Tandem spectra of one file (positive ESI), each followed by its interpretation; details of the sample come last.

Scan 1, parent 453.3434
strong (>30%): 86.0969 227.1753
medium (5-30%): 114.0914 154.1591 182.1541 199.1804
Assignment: Composition C24H45N4O4+; not identified further. Confidence 0.99. Retention time: 3.0 min.
Peaks: 227.1753 = C12H23N2O2+ | 199.1804 = C11H23N2O+ | 182.1541 = C11H20NO+ | 154.1591 = C10H20N+ | 114.0914 = C6H12NO+ | 86.0969 = C5H12N+

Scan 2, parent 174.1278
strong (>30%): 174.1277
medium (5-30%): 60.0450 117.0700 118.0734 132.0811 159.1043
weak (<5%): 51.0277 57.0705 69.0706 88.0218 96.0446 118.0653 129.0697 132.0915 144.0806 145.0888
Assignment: Ion C12H16N+, likely [M+H]+ of C12H15N; structure open. Confidence 0.92. Retention time: 3.1 min.
Peaks: 174.1277 = precursor | 159.1043 = C11H13N+• | 145.0888 = C10H11N+• | 144.0806 = C10H10N+ | 132.0811 = C9H10N+ | 129.0697 = C10H9+ | 118.0653 = C8H8N+ | 117.0700 = C9H9+ | 69.0706 = C5H9+ | 57.0705 = C4H9+
Structure candidates for C12H15N [M+H]+, most likely first: 2,2,4-Trimethyl-1,2-dihydroquinoline, CC1=CC(C)(C)Nc2ccccc21 0.33 | none of these 0.67

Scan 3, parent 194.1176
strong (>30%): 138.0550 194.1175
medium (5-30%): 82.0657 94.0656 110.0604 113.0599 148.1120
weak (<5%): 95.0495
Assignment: Composition C11H16NO2+; not identified further. May be an in-source fragment. Confidence 1.00. Retention time: 3.1 min.
Peaks: 194.1175 = precursor | 148.1120 = C10H14N+ | 138.0550 = C7H8NO2+ | 113.0599 = C6H9O2+ | 110.0604 = C6H8NO+ | 94.0656 = C6H8N+ | 82.0657 = C5H8N+

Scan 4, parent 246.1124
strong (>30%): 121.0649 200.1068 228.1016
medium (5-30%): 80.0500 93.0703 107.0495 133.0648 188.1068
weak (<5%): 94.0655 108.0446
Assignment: Composition C14H16NO3+; not identified further. Confidence 1.00. Retention time: 2.9 min.
Peaks: 228.1016 = C14H14NO2+ | 200.1068 = C13H14NO+ | 188.1068 = C12H14NO+ | 133.0648 = C9H9O+ | 121.0649 = C8H9O+ | 107.0495 = C7H7O+ | 93.0703 = C7H9+ | 80.0500 = C5H6N+

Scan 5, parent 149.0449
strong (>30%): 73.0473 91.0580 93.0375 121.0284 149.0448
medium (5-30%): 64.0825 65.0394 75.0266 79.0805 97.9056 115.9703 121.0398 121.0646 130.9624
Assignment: Unassigned. Retention time: 3.0 min.

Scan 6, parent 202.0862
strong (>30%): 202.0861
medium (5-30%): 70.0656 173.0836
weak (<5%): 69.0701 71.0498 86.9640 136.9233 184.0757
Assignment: Composition C12H12NO2+; not identified further. Confidence 0.98. Retention time: 3.1 min.
Peaks: 202.0861 = precursor | 184.0757 = C12H10NO+ | 173.0836 = C11H11NO+• | 71.0498 = C4H7O+ | 70.0656 = C4H8N+

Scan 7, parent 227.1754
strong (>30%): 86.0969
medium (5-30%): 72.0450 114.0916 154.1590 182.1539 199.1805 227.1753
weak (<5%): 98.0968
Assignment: Composition C12H23N2O2+; not identified further. Confidence 1.00. Retention time: 2.9 min.
Peaks: 227.1753 = precursor | 199.1805 = C11H23N2O+ | 182.1539 = C11H20NO+ | 154.1590 = C10H20N+ | 114.0916 = C6H12NO+ | 86.0969 = C5H12N+ | 72.0450 = C3H6NO+

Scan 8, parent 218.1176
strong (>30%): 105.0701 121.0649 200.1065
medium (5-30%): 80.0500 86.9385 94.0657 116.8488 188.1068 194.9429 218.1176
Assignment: Ion C13H16NO2+, likely [M+H]+ of C13H15NO2; structure open. Confidence 0.88. Retention time: 2.9 min.
Peaks: 218.1176 = precursor | 200.1065 = C13H14NO+ | 188.1068 = C12H14NO+ | 121.0649 = C8H9O+ | 105.0701 = C8H9+ | 94.0657 = C6H8N+ | 80.0500 = C5H6N+
Structure candidates for C13H15NO2 [M+H]+, most likely first: OCc1cccn1CCc1ccc(O)cc1 (in silico) 0.14 | [4-[[3-(hydroxymethyl)pyrrol-1-yl]methyl]phenyl]methanol, OCc1ccc(Cn2ccc(CO)c2)cc1 0.05 | none of these 0.81

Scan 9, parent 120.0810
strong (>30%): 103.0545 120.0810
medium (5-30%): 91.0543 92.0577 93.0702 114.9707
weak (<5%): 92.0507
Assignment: Composition C8H10N+; not identified further. Confidence 1.00. Retention time: 3.1 min.
Peaks: 120.0810 = precursor | 103.0545 = C8H7+ | 93.0702 = C7H9+ | 91.0543 = C7H7+

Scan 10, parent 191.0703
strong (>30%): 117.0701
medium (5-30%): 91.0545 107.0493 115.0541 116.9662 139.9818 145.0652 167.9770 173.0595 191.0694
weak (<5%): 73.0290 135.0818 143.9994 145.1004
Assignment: Composition C11H11O3+; not identified further. Confidence 1.00. Retention time: 3.1 min.
Peaks: 191.0694 = precursor | 173.0595 = C11H9O2+ | 145.0652 = C10H9O+ | 117.0701 = C9H9+ | 115.0541 = C9H7+ | 107.0493 = C7H7O+ | 91.0545 = C7H7+

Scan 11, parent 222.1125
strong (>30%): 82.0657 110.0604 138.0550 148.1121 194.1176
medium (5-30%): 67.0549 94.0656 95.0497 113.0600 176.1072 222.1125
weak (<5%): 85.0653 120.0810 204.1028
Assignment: Ion C12H16NO3+, likely [M+H]+ of C12H15NO3; structure open. Confidence 0.80. Retention time: 3.1 min.
Peaks: 222.1125 = precursor | 204.1028 = C12H14NO2+ | 194.1176 = C11H16NO2+ | 176.1072 = C11H14NO+ | 148.1121 = C10H14N+ | 138.0550 = C7H8NO2+ | 113.0600 = C6H9O2+ | 110.0604 = C6H8NO+ | 95.0497 = C6H7O+ | 94.0656 = C6H8N+ | 82.0657 = C5H8N+ | 67.0549 = C5H7+
Structure candidates for C12H15NO3 [M+H]+, most likely first: CCC(C)C1C(=O)OCc2ccc(C=O)n21 0.31 | Cc1ccc(C=O)n1C1C(=O)OC(C)C1C (in silico) 0.03 | none of these 0.66

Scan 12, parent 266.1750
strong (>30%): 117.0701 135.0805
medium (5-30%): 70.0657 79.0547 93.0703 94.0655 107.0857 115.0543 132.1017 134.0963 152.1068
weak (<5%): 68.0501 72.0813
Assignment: Composition C15H24NO3+; not identified further. Confidence 1.00. Retention time: 3.0 min.
Peaks: 152.1068 = C9H14NO+ | 135.0805 = C9H11O+ | 134.0963 = C9H12N+ | 132.1017 = C6H14NO2+ | 117.0701 = C9H9+ | 115.0543 = C9H7+ | 107.0857 = C8H11+ | 94.0655 = C6H8N+ | 93.0703 = C7H9+ | 79.0547 = C6H7+ | 70.0657 = C4H8N+

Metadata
Organisms in the study include: Botrytis cinerea, Bacillus subtilis
Acquired on: Q Exactive HF
Method: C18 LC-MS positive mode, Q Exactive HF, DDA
Project: Botrytis-Bacillus - Interaction
Keywords: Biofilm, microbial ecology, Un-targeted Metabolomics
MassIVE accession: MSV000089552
